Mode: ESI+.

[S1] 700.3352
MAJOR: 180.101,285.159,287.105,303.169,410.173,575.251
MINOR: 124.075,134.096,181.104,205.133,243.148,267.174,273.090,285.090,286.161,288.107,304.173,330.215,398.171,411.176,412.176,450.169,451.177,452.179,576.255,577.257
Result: Likely formula C35H49N5O8S ([M+H]+, ion C35H50N5O8S+). Likely class: Tetrapyrroles and derivatives. RT = 137 s.
Candidates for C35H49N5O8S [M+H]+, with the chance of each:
CCC1=C(C)C(Cc2[nH]c(Cc3[nH]c(CC4NC(=O)C(C)=C4CC)c(C)c3CCC(=O)O)c(CCC(=O)NCCS(=O)(=O)O)c2C)NC1=O (in silico), p=0.06
CCC1=C(C)C(Cc2[nH]c(Cc3[nH]c(CC4NC(=O)C(C)=C4CC)c(C)c3CCC(=O)NCCS(=O)(=O)O)c(CCC(=O)O)c2C)NC1=O (in silico), p=0.05
not listed, p=0.89
Assigned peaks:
124.075: C7H10NO+
180.101: C10H14NO2+
205.133: C12H17N2O+
243.148: C15H19N2O+
303.169: C17H23N2O3+
330.215: C19H28N3O2+
410.173: C19H28N3O5S+
575.251: C28H39N4O7S+

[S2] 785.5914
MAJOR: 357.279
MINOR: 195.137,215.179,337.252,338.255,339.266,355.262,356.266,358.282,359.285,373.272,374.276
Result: Composition C48H81O8+; not identified further. Likely class: Steroids and steroid derivatives. RT = 195 s.
Assigned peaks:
337.252: C24H33O+
339.266: C24H35O+
355.262: C24H35O2+
357.279: C24H37O2+
373.272: C24H37O3+

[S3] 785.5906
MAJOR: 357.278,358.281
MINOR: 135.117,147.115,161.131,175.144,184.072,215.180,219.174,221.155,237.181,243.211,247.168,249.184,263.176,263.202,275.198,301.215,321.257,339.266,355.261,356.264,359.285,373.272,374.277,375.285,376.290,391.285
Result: Composition C48H81O8+; not identified further. Likely class: Steroids and steroid derivatives. RT = 171 s.
Candidates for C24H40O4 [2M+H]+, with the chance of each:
Deoxycholic acid, CC(CCC(=O)O)C1CCC2C3CCC4CC(O)CCC4(C)C3CC(O)C12C, p=0.30
ChenoDeoxyCholic acid, CC(CCC(=O)O)C1CCC2C3C(O)CC4CC(O)CCC4(C)C3CCC12C, p=0.13
Hyodeoxycholic acid, CC(CCC(=O)O)C1CCC2C3CC(O)C4CC(O)CCC4(C)C3CCC12C, p=0.05
CC(CCC(=O)O)C1CCC2C3CCC4CC(O)CCC4(C)C3C(O)CC12C, p=0.04
1beta,3alpha-Dihydroxy-5beta-cholan-24-oic Acid, CC(CCC(=O)O)C1CCC2C3CCC4CC(O)CC(O)C4(C)C3CCC12C, p=0.03
not listed, p=0.45
Assigned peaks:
135.117: C10H15+
243.211: C18H27+
247.168: C16H23O2+
275.198: C18H27O2+
321.257: C24H33+
339.266: C24H35O+
355.261: C24H35O2+
357.278: C24H37O2+
373.272: C24H37O3+

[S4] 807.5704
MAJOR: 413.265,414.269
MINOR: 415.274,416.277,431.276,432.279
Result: Composition C48H80NaO8+; not identified further. Likely class: Steroids and steroid derivatives. RT = 177 s.
Candidates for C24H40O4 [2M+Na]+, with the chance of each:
ChenoDeoxyCholic acid, CC(CCC(=O)O)C1CCC2C3C(O)CC4CC(O)CCC4(C)C3CCC12C, p=0.12
Hyodeoxycholic acid, CC(CCC(=O)O)C1CCC2C3CC(O)C4CC(O)CCC4(C)C3CCC12C, p=0.09
CC(CCC(=O)O)C1CCC2C3CCC4CC(O)CCC4(C)C3C(O)CC12C, p=0.07
Isodeoxycholic acid, CC(CCC(=O)O)C1CCC2C3C(O)CC4CCCCC4(C)C3CC(O)C12C, p=0.03
not listed, p=0.69

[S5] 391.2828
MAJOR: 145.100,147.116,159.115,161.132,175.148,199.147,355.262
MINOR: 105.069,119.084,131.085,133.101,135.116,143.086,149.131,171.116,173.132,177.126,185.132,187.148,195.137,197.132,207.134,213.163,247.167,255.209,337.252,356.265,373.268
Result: Composition C24H39O4+; not identified further. Likely class: Steroids and steroid derivatives. Possibly formed in the source. RT = 145 s.
Assigned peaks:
105.069: C8H9+
131.085: C10H11+
133.101: C10H13+
135.116: C10H15+
145.100: C11H13+
147.116: C11H15+
149.131: C11H17+
159.115: C12H15+
161.132: C12H17+
171.116: C13H15+
173.132: C13H17+
175.148: C13H19+
177.126: C12H17O+
185.132: C14H17+
187.148: C14H19+
195.137: C12H19O2+
197.132: C15H17+
199.147: C15H19+
213.163: C16H21+
247.167: C16H23O2+
255.209: C19H27+
337.252: C24H33O+ loss of 3 H2O
355.262: C24H35O2+ loss of 2 H2O

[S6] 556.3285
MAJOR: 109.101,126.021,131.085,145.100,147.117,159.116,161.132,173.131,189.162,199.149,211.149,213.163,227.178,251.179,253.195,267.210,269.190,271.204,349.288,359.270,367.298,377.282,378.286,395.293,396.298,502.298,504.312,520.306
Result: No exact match. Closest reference: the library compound, CC(C=CC(=O)NCCS(=O)(=O)O)C1CCC2C3C(O)C(O)C4CC(O)CCC4(C)C3CCC12C ([M+H]+ 514.2833), shifted by +42.0470 (+C3H6). Formula C29H49NO7S, [M+H]+. The link is tentative. RT = 141 s.
Assigned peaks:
126.021: C2H8NO3S+
131.085: C10H11+
145.100: C11H13+
147.117: C11H15+
159.116: C12H15+
161.132: C12H17+
173.131: C13H17+
189.162: C14H21+
213.163: C16H21+
227.178: C17H23+
251.179: C19H23+
253.195: C19H25+
267.210: C20H27+
269.190: C19H25O+
271.204: C19H27O+
349.288: C26H37+
367.298: C26H39O+
377.282: C27H37O+
395.293: C27H39O2+
502.298: C29H44NO4S+ loss of 3 H2O
520.306: C29H46NO5S+ loss of 2 H2O

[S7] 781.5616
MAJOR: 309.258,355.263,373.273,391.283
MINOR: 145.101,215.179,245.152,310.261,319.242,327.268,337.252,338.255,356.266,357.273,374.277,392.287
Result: Composition C48H77O8+; not identified further. Likely class: Steroids and steroid derivatives. RT = 178 s.
Assigned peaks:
145.101: C11H13+
215.179: C16H23+
309.258: C23H33+
337.252: C24H33O+
373.273: C24H37O3+
391.283: C24H39O4+

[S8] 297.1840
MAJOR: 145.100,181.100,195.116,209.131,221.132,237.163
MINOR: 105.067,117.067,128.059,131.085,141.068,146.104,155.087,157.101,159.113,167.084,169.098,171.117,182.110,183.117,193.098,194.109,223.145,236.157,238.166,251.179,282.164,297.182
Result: Composition C20H25O2+; not identified further. RT = 150 s.
Candidates, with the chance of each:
15-Hydroxy-6-en-dehydroabietic acid, CC(C)(O)c1ccc2c(c1)C=CC1C(C)(C(=O)O)CCCC21C as [M+H-H2O]+, p=0.07
C=C(C)c1ccc2c(c1)C=CC1C(C)(C(=O)O)CCCC21C as [M+H]+, p=0.05
not listed, p=0.88
Assigned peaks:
131.085: C10H11+
145.100: C11H13+
157.101: C12H13+
167.084: C13H11+
171.117: C13H15+
181.100: C14H13+
183.117: C14H15+
194.109: C15H14+•
195.116: C15H15+
209.131: C16H17+ loss of C4H8O2
221.132: C17H17+ loss of C3H8O2
237.163: C18H21+ loss of C2H4O2
251.179: C19H23+ loss of CH2O2
297.182: C20H25O2+ (precursor)

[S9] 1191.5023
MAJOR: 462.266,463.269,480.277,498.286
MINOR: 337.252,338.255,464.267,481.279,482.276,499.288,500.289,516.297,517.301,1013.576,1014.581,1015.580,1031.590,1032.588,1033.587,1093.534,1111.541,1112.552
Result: Unassigned. RT = 126 s

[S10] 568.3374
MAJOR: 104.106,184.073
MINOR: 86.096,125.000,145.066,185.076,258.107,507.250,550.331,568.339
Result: lysophosphatidylcholine; LPC 22:6; C30H50NO7P; [M+H]+. RT = 204 s.
Assigned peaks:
104.106: C5H14NO+
125.000: C2H6O4P+
184.073: C5H15NO4P+
568.339: C30H51NO7P+ (precursor)

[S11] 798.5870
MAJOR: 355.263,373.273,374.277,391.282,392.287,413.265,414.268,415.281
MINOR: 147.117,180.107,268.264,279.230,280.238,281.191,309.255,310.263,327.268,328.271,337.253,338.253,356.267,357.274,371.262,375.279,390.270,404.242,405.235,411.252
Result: Composition C48H80NO8+; not identified further. This ion alone may not settle the call. RT = 180 s.
Assigned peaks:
147.117: C11H15+
279.230: C18H31O2+
309.255: C23H33+
327.268: C23H35O+
338.253: C16H36NO6+
373.273: C24H37O3+
391.282: C24H39O4+
404.242: C23H34NO5+
411.252: C26H35O4+
413.265: C26H37O4+
415.281: C26H39O4+

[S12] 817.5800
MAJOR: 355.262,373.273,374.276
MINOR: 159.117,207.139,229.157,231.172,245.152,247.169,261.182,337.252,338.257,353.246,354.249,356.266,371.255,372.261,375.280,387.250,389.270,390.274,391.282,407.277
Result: Composition C48H81O10+; not identified further. Likely class: Steroids and steroid derivatives. RT = 144 s.
Candidates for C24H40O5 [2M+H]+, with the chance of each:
Muricholic acid, CC(CCC(=O)O)C1CCC2C3C(O)C(O)C4CC(O)CCC4(C)C3CCC12C, p=0.30
CC(CCC(=O)O)C1CCC2C3C(O)CC4CC(O)CCC4(C)C3C(O)CC12C, p=0.07
not listed, p=0.63
Assigned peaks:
245.152: C16H21O2+
247.169: C16H23O2+
337.252: C24H33O+
353.246: C24H33O2+
355.262: C24H35O2+
371.255: C24H35O3+
373.273: C24H37O3+

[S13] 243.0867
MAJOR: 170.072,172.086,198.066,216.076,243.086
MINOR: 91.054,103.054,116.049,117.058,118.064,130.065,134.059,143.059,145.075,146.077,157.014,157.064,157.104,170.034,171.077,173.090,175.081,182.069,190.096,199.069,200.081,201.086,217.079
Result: Putatively lumichrome (C12H10N4O2, [M+H]+): Cc1cc2nc3nc(O)nc(O)c3nc2cc1C. Compound class: Pteridines and derivatives. RT = 127 s.
Assigned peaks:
91.054: C7H7+
103.054: C8H7+
118.064: C8H8N+
130.065: C9H8N+
145.075: C9H9N2+ loss of C3H2N2O2
172.086: C10H10N3+ loss of C2HNO2
198.066: C11H8N3O+ loss of CH3NO
200.081: C11H10N3O+ loss of HNCO
216.076: C11H10N3O2+ loss of HCN
243.086: C12H11N4O2+ (precursor)

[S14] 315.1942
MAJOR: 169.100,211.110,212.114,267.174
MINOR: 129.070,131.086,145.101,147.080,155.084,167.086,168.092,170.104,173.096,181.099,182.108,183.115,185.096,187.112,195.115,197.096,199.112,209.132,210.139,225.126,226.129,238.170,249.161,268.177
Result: Composition C20H27O3+; not identified further. RT = 133 s.
Assigned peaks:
129.070: C10H9+
145.101: C11H13+
147.080: C10H11O+
168.092: C13H12+•
169.100: C13H13+
173.096: C12H13O+
182.108: C14H14+•
183.115: C14H15+
185.096: C13H13O+
195.115: C15H15+
197.096: C14H13O+
209.132: C16H17+
210.139: C16H18+•
211.110: C15H15O+
225.126: C16H17O+ loss of C4H10O2
238.170: C18H22+•
267.174: C19H23O+ loss of CH4O2

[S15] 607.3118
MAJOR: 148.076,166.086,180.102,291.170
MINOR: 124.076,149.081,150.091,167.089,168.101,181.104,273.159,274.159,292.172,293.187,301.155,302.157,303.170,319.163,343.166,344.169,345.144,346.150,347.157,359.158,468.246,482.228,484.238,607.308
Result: Likely formula C33H42N4O7 ([M+H]+, ion C33H43N4O7+). Likely class: Tetrapyrroles and derivatives. RT = 145 s.
Assigned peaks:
124.076: C7H10NO+
148.076: C9H10NO+
150.091: C9H12NO+
166.086: C9H12NO2+
168.101: C9H14NO2+
180.102: C10H14NO2+
273.159: C16H21N2O2+
291.170: C16H23N2O3+
301.155: C17H21N2O3+
303.170: C17H23N2O3+
319.163: C17H23N2O4+
359.158: C19H23N2O5+
607.308: C33H43N4O7+ (precursor)

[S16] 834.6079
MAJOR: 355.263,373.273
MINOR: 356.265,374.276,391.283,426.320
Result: Composition C48H84NO10+; not identified further. Likely class: Steroids and steroid derivatives. RT = 158 s.
Assigned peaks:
355.263: C24H35O2+
373.273: C24H37O3+
391.283: C24H39O4+
426.320: C24H44NO5+

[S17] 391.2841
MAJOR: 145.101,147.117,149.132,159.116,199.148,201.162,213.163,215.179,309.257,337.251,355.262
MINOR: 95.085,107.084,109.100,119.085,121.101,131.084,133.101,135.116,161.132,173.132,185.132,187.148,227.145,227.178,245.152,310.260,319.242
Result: [M+H]+ of 12-Ketolithocholic acid (C24H38O4); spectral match. CC(CCC(=O)O)C1CCC2C3CCC4CC(O)CCC4(C)C3CC(=O)C12C. Belongs to Lipids and lipid-like molecules / Steroids and steroid derivatives. Possibly an in-source product of S11. RT = 180 s.
Assigned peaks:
95.085: C7H11+
107.084: C8H11+
109.100: C8H13+
119.085: C9H11+
121.101: C9H13+
131.084: C10H11+
133.101: C10H13+
135.116: C10H15+
145.101: C11H13+
147.117: C11H15+
149.132: C11H17+
159.116: C12H15+
161.132: C12H17+
173.132: C13H17+
185.132: C14H17+
187.148: C14H19+
199.148: C15H19+
201.162: C15H21+
213.163: C16H21+
215.179: C16H23+
227.178: C17H23+
309.257: C23H33+ loss of CH6O4
319.242: C24H31+ loss of H8O4
337.251: C24H33O+ loss of 3 H2O
355.262: C24H35O2+ loss of 2 H2O

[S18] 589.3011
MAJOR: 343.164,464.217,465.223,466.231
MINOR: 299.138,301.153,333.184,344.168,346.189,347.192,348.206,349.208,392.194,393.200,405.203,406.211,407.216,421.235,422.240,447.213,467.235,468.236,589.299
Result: Likely formula C33H40N4O6 ([M+H]+, ion C33H41N4O6+). Likely class: Tetrapyrroles and derivatives. RT = 142 s.
Candidates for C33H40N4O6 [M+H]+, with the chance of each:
C=CC1=C(C)C(CC2=NC(=Cc3[nH]c(CC4NC(=O)C(C)=C4CC)c(C)c3CCC(=O)O)C(CCC(=O)O)=C2C)NC1=O, p=0.50
not listed, p=0.50
Assigned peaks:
299.138: C17H19N2O3+
333.184: C23H25O2+
343.164: C19H23N2O4+
346.189: C22H24N3O+
348.206: C22H26N3O+
392.194: C23H26N3O3+
406.211: C24H28N3O3+
421.235: C27H33O4+
465.223: C26H31N3O5+•
466.231: C26H32N3O5+
589.299: C33H41N4O6+ (precursor)

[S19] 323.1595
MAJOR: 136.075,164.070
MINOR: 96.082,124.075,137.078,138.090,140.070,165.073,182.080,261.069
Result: Composition C16H23N2O5+; not identified further. RT = 118 s.
Assigned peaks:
124.075: C7H10NO+
136.075: C8H10NO+
140.070: C7H10NO2+
164.070: C9H10NO2+
182.080: C9H12NO3+

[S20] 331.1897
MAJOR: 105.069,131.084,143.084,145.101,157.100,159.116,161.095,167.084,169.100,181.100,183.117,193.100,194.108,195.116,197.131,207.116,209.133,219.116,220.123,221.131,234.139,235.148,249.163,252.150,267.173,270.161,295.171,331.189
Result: Composition C20H27O4+; not identified further. RT = 119 s.
Assigned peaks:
105.069: C8H9+
131.084: C10H11+
143.084: C11H11+
145.101: C11H13+
157.100: C12H13+
159.116: C12H15+
161.095: C11H13O+
169.100: C13H13+
181.100: C14H13+
194.108: C15H14+•
195.116: C15H15+
197.131: C15H17+
209.133: C16H17+
219.116: C17H15+
220.123: C17H16+•
221.131: C17H17+
234.139: C18H18+•
235.148: C18H19+ loss of C2H8O4
249.163: C19H21+ loss of CH6O4
252.150: C18H20O+•
267.173: C19H23O+ loss of CH2O2 + H2O
270.161: C18H22O2+•
331.189: C20H27O4+ (precursor)

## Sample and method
Organism or sample type: Mus musculus
Mass spectrometer: impact
Material: feces
Genotype: ApoE knockout
Dataset: ApoE-Knockout Mice Hypoxia Antibiotics
Accession: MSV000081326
